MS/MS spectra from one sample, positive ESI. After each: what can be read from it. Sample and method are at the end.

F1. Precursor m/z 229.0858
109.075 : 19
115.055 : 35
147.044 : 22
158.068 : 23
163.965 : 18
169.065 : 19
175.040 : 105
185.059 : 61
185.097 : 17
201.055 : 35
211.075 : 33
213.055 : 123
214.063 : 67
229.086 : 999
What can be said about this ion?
The ion is C14H13O3+. Confidence 1.00. Observed at 4.8 min.
Peak formulas, by exact mass: 115.055: C9H7+ | 147.044: C9H7O2+ loss of C5H6O | 169.065: C12H9O+ loss of C2H4O2 | 175.040: C10H7O3+ loss of C4H6 | 185.059: C12H9O2+ loss of C2H4O | 185.097: C13H13O+ loss of CO2 | 201.055: C12H9O3+ loss of C2H4 | 211.075: C14H11O2+ loss of H2O | 213.055: C13H9O3+ loss of CH4 | 229.086: precursor

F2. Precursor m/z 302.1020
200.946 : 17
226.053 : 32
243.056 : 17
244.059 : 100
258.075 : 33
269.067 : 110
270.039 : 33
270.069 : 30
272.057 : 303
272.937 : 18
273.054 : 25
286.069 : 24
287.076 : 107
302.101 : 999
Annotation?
C16H16NO5+; most likely C16H15NO5 as [M+H]+. No structure assigned. Class: Quinolines and derivatives. Confidence 0.95. Observed at 4.9 min.
Peak formulas, by exact mass: 244.059: C13H10NO4+ loss of C3H6O | 258.075: C14H12NO4+ loss of C2H4O | 272.057: C14H10NO5+ loss of C2H6 | 286.069: C15H12NO5+ loss of CH4 | 302.101: precursor
Candidates for C16H15NO5 [M+H]+, with the chance of each: Citrusinine I, COc1cc(O)c2c(=O)c3cccc(O)c3n(C)c2c1OC (30%) | 1,5-dihydroxy-2,3-dimethoxy-10-methyl-9-acridone, COc1cc2c(c(O)c1OC)c(=O)c1cccc(O)c1n2C (6%) | something else (64%)

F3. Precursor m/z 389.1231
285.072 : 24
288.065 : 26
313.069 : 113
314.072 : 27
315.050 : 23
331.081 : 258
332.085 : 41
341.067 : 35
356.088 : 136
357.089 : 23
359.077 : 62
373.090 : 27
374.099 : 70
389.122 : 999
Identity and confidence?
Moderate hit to Artemetin, COc1ccc(-c2oc3cc(OC)c(OC)c(O)c3c(=O)c2OC)cc1OC; C20H20O8 as [M+H]+. The formula is firmer than the structure. Belongs to Phenylpropanoids and polyketides / Flavonoids. Observed at 5.3 min.
Peak formulas, by exact mass: 313.069: C17H13O6+ loss of C3H8O2 | 315.050: C16H11O7+ loss of C4H10O | 331.081: C17H15O7+ loss of C3H6O | 341.067: C18H13O7+ loss of C2H8O | 359.077: C18H15O8+ loss of C2H6 | 373.090: C19H17O8+ loss of CH4 | 389.122: precursor

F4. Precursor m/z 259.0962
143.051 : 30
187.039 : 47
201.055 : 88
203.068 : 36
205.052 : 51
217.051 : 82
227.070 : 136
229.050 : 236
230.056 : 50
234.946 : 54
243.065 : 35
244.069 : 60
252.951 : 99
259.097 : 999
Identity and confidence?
The ion is C15H15O4+. Confidence 0.97. Observed at 5.9 min.
Peak formulas, by exact mass: 187.039: C11H7O3+ loss of C4H8O | 201.055: C12H9O3+ loss of C3H6O | 203.068: C12H11O3+ loss of C3H4O | 217.051: C12H9O4+ loss of C3H6 | 227.070: C14H11O3+ loss of CH4O | 229.050: C13H9O4+ loss of C2H6 | 243.065: C14H11O4+ loss of CH4 | 259.097: precursor
Candidates for C15H14O4 [M+H]+, with the chance of each: 4-methoxy-8,8-dimethylpyrano[2,3-f]chromen-2-one, COc1cc(=O)oc2c3c(ccc12)OC(C)(C)C=C3 (10%) | 5-Methoxyseselin, COc1cc2c(c3oc(=O)ccc13)C=CC(C)(C)O2 (7%) | something else (83%)

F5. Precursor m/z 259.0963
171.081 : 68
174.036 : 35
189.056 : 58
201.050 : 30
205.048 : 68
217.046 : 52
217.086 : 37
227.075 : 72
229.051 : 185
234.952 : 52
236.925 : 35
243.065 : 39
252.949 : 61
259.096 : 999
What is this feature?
The ion is C15H15O4+. Confidence 0.99. Observed at 5.9 min.
Peak formulas, by exact mass: 171.081: C12H11O+ loss of C3H4O3 | 189.056: C11H9O3+ loss of C4H6O | 205.048: C11H9O4+ loss of C4H6 | 217.086: C13H13O3+ loss of C2H2O | 229.051: C13H9O4+ loss of C2H6 | 243.065: C14H11O4+ loss of CH4 | 259.096: precursor
Candidates for C15H14O4 [M+H]+, with the chance of each: Alloxanthoxyletin, COc1cc2oc(=O)ccc2c2c1C=CC(C)(C)O2 (5%) | 4-methoxy-8,8-dimethylpyrano[2,3-f]chromen-2-one, COc1cc(=O)oc2c3c(ccc12)OC(C)(C)C=C3 (4%) | 5-Methoxyseselin, COc1cc2c(c3oc(=O)ccc13)C=CC(C)(C)O2 (4%) | Xanthoxyletin, COc1c2c(cc3oc(=O)ccc13)OC(C)(C)C=C2 (4%) | something else (83%)

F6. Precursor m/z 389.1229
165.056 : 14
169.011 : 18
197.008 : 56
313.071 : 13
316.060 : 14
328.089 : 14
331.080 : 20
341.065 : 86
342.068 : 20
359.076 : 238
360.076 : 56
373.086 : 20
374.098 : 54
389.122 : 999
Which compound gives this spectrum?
Level 3: C20H20O8 | [M+H]+ | 5-Demethylnobiletin or isomer | COc1ccc(-c2cc(=O)c3c(O)c(OC)c(OC)c(OC)c3o2)cc1OC. Class: Phenylpropanoids and polyketides > Flavonoids. Observed at 6.0 min.
Peak formulas, by exact mass: 197.008: C8H5O6+ | 313.071: C17H13O6+ loss of C3H8O2 | 331.080: C17H15O7+ loss of C3H6O | 341.065: C18H13O7+ loss of C2H8O | 359.076: C18H15O8+ loss of C2H6 | 389.122: precursor

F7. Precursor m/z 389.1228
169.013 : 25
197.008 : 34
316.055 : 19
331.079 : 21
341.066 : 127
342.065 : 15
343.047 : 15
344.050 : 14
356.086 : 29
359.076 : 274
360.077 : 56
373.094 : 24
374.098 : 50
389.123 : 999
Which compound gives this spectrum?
Putatively 5-Demethylnobiletin (C20H20O8, [M+H]+): c1(OC)c(OC)c(OC)c2oc(-c3ccc(OC)c(OC)c3)cc(=O)c2c1O Stereochemistry is not determined. (Flavonoids). Observed at 6.0 min.
Peak formulas, by exact mass: 169.013: C7H5O5+ | 197.008: C8H5O6+ | 331.079: C17H15O7+ loss of C3H6O | 341.066: C18H13O7+ loss of C2H8O | 359.076: C18H15O8+ loss of C2H6 | 373.094: C19H17O8+ loss of CH4 | 389.123: precursor

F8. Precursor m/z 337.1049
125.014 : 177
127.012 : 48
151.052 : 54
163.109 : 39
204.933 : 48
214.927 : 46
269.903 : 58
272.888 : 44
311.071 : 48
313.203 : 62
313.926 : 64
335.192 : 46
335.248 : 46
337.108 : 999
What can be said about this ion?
Unassigned. Observed at 6.2 min.

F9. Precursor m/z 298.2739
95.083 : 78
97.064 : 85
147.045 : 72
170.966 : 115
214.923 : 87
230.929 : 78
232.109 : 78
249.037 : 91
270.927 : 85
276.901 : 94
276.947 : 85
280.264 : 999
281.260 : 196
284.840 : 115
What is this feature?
The ion is C18H36NO2+. Confidence 0.99. Observed at 6.3 min.
Peak formulas, by exact mass: 97.064: C6H9O+ | 280.264: C18H34NO+ loss of H2O

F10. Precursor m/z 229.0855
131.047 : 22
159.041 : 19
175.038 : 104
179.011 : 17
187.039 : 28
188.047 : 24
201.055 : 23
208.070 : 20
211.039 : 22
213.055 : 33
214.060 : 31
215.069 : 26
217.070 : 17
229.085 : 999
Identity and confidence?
The ion is C14H13O3+. Confidence 1.00. Observed at 6.5 min.
Peak formulas, by exact mass: 175.038: C10H7O3+ loss of C4H6 | 187.039: C11H7O3+ loss of C3H6 | 201.055: C12H9O3+ loss of C2H4 | 213.055: C13H9O3+ loss of CH4 | 215.069: C13H11O3+ loss of CH2 | 229.085: precursor
Candidates, with the chance of each: Marmesin, CC(C)(O)C1Cc2cc3ccc(=O)oc3cc2O1 as [M+H-H2O]+ (10%) | Seselin, CC1(C)C=Cc2c(ccc3ccc(=O)oc23)O1 as [M+H]+ (7%) | something else (83%)

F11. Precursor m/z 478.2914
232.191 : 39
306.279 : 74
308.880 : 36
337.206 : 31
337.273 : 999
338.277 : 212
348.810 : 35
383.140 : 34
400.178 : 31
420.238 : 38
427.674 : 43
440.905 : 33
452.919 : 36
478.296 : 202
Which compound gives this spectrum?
Lipid: LPE 18:2 (C23H44NO7P, [M+H]+). Observed at 6.7 min.
Peak formulas, by exact mass: 306.279: C20H36NO+ | 337.273: C21H37O3+ | 478.296: precursor

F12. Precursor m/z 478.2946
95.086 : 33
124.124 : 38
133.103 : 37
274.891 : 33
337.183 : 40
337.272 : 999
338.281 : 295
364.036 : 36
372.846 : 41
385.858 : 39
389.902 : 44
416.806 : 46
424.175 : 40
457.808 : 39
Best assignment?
Fragments are those of a lysophosphatidylethanolamine. Mass fits LPE 18:2, C23H44NO7P, as [M+H]+. The chain is known only by its carbons and double bonds. Observed at 6.8 min.
Peak formulas, by exact mass: 337.272: C21H37O3+ | 338.281: C17H41NO3P+

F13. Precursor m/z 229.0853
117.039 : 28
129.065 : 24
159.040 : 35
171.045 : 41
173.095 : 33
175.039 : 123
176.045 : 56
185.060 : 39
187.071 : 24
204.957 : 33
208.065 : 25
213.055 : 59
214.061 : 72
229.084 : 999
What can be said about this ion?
The ion is C14H13O3+. Confidence 0.95. Observed at 6.8 min.
Peak formulas, by exact mass: 171.045: C11H7O2+ loss of C3H6O | 173.095: C12H13O+ loss of C2O2 | 175.039: C10H7O3+ loss of C4H6 | 185.060: C12H9O2+ loss of C2H4O | 213.055: C13H9O3+ loss of CH4 | 229.084: precursor
Candidates, with the chance of each: angenomalin, C=C(C)C1Cc2c(ccc3ccc(=O)oc23)O1 as [M+H]+ (7%) | Marmesin, CC(C)(O)C1Cc2cc3ccc(=O)oc3cc2O1 as [M+H-H2O]+ (7%) | 2-prop-1-en-2-yl-2,3-dihydrofuro[2,3-g]chromen-6-one, C=C(C)C1Cc2cc3oc(=O)ccc3cc2O1 as [M+H]+ (4%) | something else (82%)

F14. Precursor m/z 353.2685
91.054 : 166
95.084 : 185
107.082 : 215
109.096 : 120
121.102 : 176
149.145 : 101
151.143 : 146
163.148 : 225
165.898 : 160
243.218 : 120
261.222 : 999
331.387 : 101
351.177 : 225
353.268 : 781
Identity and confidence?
The ion is C21H37O4+. Confidence 0.92. Observed at 6.8 min.
Peak formulas, by exact mass: 91.054: C7H7+ | 95.084: C7H11+ | 121.102: C9H13+ | 163.148: C12H19+ | 261.222: C18H29O+ loss of C3H8O3 | 353.268: precursor

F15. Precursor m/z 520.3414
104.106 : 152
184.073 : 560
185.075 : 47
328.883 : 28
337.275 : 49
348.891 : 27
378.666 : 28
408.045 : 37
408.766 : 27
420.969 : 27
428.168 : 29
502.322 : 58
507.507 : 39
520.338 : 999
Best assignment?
[M+H]+ of LPC 18:2, C26H50NO7P (rule-based lipid annotation). The chain is known only by its carbons and double bonds. Observed at 7.0 min.
Peak formulas, by exact mass: 104.106: C5H14NO+ | 184.073: C5H15NO4P+ | 337.275: C21H37O3+ | 520.338: precursor

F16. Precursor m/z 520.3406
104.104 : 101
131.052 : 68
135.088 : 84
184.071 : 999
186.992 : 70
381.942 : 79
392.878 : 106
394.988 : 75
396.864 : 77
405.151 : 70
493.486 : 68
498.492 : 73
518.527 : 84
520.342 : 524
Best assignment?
The ion is C26H51NO7P+. Class: Glycerophospholipids. Confidence 0.98. Observed at 7.0 min.

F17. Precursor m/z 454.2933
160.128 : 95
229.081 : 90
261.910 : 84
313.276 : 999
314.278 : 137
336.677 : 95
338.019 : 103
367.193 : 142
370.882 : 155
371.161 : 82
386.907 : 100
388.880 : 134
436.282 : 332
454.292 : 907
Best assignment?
[M+H]+ of LPE 16:0, C21H44NO7P (rule-based lipid annotation). Observed at 7.2 min.
Peak formulas, by exact mass: 313.276: C19H37O3+ | 436.282: C21H43NO6P+ loss of H2O | 454.292: precursor

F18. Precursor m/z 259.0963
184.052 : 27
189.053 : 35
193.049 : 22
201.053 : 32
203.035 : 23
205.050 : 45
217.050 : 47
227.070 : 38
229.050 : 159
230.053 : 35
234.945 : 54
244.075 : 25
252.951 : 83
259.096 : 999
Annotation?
The ion is C15H15O4+. Confidence 0.98. Observed at 7.5 min.
Peak formulas, by exact mass: 189.053: C11H9O3+ loss of C4H6O | 193.049: C10H9O4+ loss of C5H6 | 201.053: C12H9O3+ loss of C3H6O | 203.035: C11H7O4+ loss of C4H8 | 205.050: C11H9O4+ loss of C4H6 | 217.050: C12H9O4+ loss of C3H6 | 227.070: C14H11O3+ loss of CH4O | 229.050: C13H9O4+ loss of C2H6 | 259.096: precursor
Candidates for C15H14O4 [M+H]+, with the chance of each: 5-Methoxyseselin, COc1cc2c(c3oc(=O)ccc13)C=CC(C)(C)O2 (7%) | Alloxanthoxyletin, COc1cc2oc(=O)ccc2c2c1C=CC(C)(C)O2 (5%) | 4-methoxy-8,8-dimethylpyrano[2,3-f]chromen-2-one, COc1cc(=O)oc2c3c(ccc12)OC(C)(C)C=C3 (5%) | something else (83%)

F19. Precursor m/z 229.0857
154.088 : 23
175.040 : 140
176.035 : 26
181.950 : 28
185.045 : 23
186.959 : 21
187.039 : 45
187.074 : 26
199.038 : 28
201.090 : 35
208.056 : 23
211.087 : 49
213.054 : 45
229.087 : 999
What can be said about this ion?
The ion is C14H13O3+. Confidence 0.97. Observed at 7.6 min.
Peak formulas, by exact mass: 175.040: C10H7O3+ loss of C4H6 | 187.039: C11H7O3+ loss of C3H6 | 187.074: C12H11O2+ loss of C2H2O | 199.038: C12H7O3+ loss of C2H6 | 201.090: C13H13O2+ loss of CO | 213.054: C13H9O3+ loss of CH4 | 229.087: precursor
Candidates, with the chance of each: Marmesin, CC(C)(O)C1Cc2cc3ccc(=O)oc3cc2O1 as [M+H-H2O]+ (7%) | 2-prop-1-en-2-yl-2,3-dihydrofuro[2,3-g]chromen-6-one, C=C(C)C1Cc2cc3oc(=O)ccc3cc2O1 as [M+H]+ (6%) | 2-cyclobutyloxynaphthalene-1,4-dione, O=C1C=C(OC2CCC2)C(=O)c2ccccc21 as [M+H]+ (4%) | something else (83%)

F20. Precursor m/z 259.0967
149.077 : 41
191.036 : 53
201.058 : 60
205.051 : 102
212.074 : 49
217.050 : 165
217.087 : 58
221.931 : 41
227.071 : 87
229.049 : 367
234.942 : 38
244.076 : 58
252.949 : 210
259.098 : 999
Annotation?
The ion is C15H15O4+. Confidence 0.99. Observed at 7.9 min.
Peak formulas, by exact mass: 205.051: C11H9O4+ loss of C4H6 | 217.050: C12H9O4+ loss of C3H6 | 217.087: C13H13O3+ loss of C2H2O | 227.071: C14H11O3+ loss of CH4O | 229.049: C13H9O4+ loss of C2H6 | 259.098: precursor
Candidates for C15H14O4 [M+H]+, with the chance of each: 5-Methoxyseselin, COc1cc2c(c3oc(=O)ccc13)C=CC(C)(C)O2 (10%) | Alloxanthoxyletin, COc1cc2oc(=O)ccc2c2c1C=CC(C)(C)O2 (6%) | Xanthoxyletin, COc1c2c(cc3oc(=O)ccc13)OC(C)(C)C=C2 (4%) | something else (80%)

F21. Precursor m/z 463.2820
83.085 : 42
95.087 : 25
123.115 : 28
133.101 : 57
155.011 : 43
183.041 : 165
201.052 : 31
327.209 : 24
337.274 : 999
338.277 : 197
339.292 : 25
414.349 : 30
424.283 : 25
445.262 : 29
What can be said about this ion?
C23H44O7P+; most likely C23H43O7P as [M+H]+. No structure assigned. Class: Glycerophospholipids. Confidence 0.92. Observed at 8.0 min.
Peak formulas, by exact mass: 83.085: C6H11+ | 133.101: C10H13+ | 183.041: C5H12O5P+ | 337.274: C21H37O3+
Candidates for C23H43O7P [M+H]+, with the chance of each: CCCCCC=CCC=CCCCCCCCC(=O)OCC(O)COP(=O)(O)OCC (50%) | CCCCCC=CCC=CCCCCCCCC(=O)OCC(O)COP(=O)(OC)OC (in silico) (4%) | CCCCCC=CCC=CCCCCCCCC(=O)OC(CO)COP(=O)(O)OCC (in silico) (3%) | something else (43%)

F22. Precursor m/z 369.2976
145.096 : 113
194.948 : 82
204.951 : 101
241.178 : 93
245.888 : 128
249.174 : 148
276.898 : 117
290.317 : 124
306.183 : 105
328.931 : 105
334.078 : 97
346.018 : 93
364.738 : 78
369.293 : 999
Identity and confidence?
No annotation. Observed at 9.6 min.

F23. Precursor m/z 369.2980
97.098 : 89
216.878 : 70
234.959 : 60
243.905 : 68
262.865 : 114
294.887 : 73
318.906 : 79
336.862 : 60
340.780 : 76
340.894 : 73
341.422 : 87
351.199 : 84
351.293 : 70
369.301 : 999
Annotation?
Unassigned. Observed at 9.6 min.

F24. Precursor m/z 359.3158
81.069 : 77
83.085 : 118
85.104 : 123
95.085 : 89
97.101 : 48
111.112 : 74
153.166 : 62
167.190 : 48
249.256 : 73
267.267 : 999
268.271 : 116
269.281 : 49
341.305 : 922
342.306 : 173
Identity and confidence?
The ion is C21H43O4+. Class: Glycerolipids. Confidence 1.00. Observed at 10.4 min.
Peak formulas, by exact mass: 81.069: C6H9+ | 83.085: C6H11+ | 95.085: C7H11+ | 97.101: C7H13+ | 249.256: C18H33+ | 267.267: C18H35O+ loss of C3H8O3 | 269.281: C18H37O+ loss of C3H6O3 | 341.305: C21H41O3+ loss of H2O

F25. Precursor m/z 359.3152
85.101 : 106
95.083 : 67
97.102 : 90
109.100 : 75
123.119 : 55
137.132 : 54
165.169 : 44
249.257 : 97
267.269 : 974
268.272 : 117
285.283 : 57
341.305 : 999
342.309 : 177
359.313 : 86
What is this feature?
The ion is C21H43O4+. Class: Glycerolipids. Confidence 1.00. Observed at 10.4 min.
Peak formulas, by exact mass: 85.101: C6H13+ | 97.102: C7H13+ | 109.100: C8H13+ | 137.132: C10H17+ | 249.257: C18H33+ | 267.269: C18H35O+ loss of C3H8O3 | 341.305: C21H41O3+ loss of H2O | 359.313: precursor

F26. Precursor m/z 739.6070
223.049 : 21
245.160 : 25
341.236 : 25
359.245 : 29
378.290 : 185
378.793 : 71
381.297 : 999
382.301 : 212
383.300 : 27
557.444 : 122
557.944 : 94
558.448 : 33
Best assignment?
The ion is C42H84NaO8+. Confidence 0.97. Observed at 10.4 min.
Peak formulas, by exact mass: 557.444: C32H61O7+

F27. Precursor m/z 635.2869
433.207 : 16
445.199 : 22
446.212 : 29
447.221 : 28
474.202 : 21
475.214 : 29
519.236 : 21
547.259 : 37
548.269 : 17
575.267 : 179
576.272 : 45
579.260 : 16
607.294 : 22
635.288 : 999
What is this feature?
C37H39N4O6+; most likely C37H38N4O6 as [M+H]+. No structure assigned. Class: Tetrapyrroles and derivatives. Confidence 0.92. Observed at 10.4 min.
Peak formulas, by exact mass: 433.207: C21H29N4O6+ | 446.212: C31H28NO2+ | 519.236: C32H31N4O3+ | 547.259: C35H35N2O4+ loss of C2H4N2O2 | 575.267: C35H35N4O4+ loss of C2H4O2 | 579.260: C34H35N4O5+ loss of C3H4O | 607.294: C36H39N4O5+ loss of CO | 635.288: precursor

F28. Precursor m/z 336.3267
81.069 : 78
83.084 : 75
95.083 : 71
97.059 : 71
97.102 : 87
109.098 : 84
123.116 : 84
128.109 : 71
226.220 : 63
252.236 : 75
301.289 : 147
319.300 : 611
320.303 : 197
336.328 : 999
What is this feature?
The ion is C22H42NO+. Confidence 0.96. Observed at 10.6 min.
Peak formulas, by exact mass: 81.069: C6H9+ | 83.084: C6H11+ | 97.102: C7H13+ | 123.116: C9H15+ | 301.289: C22H37+ loss of H2O + NH3 | 319.300: C22H39O+ loss of NH3 | 336.328: precursor

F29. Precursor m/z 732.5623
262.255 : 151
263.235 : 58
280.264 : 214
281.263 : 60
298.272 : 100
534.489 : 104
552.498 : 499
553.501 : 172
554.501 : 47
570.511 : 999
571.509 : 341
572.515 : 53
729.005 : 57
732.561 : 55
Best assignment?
C40H78NO10+; most likely C40H77NO10 as [M+H]+. No structure assigned. Class: Sphingolipids. Confidence 0.96. Observed at 11.2 min.
Peak formulas, by exact mass: 263.235: C18H31O+ | 280.264: C18H34NO+ | 298.272: C18H36NO2+ | 534.489: C34H64NO3+ | 552.498: C34H66NO4+ | 570.511: C34H68NO5+ | 571.509: C38H67O3+ | 732.561: precursor

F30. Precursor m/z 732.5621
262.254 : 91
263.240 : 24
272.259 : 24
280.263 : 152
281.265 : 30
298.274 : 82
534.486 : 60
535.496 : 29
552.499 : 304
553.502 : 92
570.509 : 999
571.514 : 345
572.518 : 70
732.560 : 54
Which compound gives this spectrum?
C40H78NO10+; most likely C40H77NO10 as [M+H]+. No structure assigned. Class: Sphingolipids. Confidence 0.97. Observed at 11.3 min.
Peak formulas, by exact mass: 262.254: C18H32N+ | 280.263: C18H34NO+ | 298.274: C18H36NO2+ | 534.486: C34H64NO3+ | 552.499: C34H66NO4+ | 570.509: C34H68NO5+ | 732.560: precursor

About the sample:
Organism: Citrus sinensis
Mass spectrometer: maXis 4G
Preparation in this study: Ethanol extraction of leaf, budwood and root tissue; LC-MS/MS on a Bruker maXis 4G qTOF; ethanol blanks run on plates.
Genotype: rootstock Swingle
Strain: Valencia scion
Extract: ethanol
Disease rating: 3.5
Material: Budwood
Setting: orchard grove
Data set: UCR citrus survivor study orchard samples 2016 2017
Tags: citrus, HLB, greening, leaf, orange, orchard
